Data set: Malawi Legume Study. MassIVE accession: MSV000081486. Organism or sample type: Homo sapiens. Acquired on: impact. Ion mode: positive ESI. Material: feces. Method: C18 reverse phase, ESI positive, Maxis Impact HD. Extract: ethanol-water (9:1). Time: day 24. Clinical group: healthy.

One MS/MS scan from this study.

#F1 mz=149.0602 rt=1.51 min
149.0600 [100] "precursor" / 132.0023 [6] / 118.0818 [9] / 105.0327 [35] "C7H5O+" / 99.9847 [4] / 95.0495 [6] "C6H7O+" / 88.1038 [6] / 84.9587 [6]

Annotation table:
F1 (149.0602): C9H9O2+; most likely C9H8O2 as [M+H]+. No structure assigned.
Structure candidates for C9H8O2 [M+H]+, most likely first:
  Vinyl benzoate, C=COC(=O)c1ccccc1 0.45
  none of these 0.55
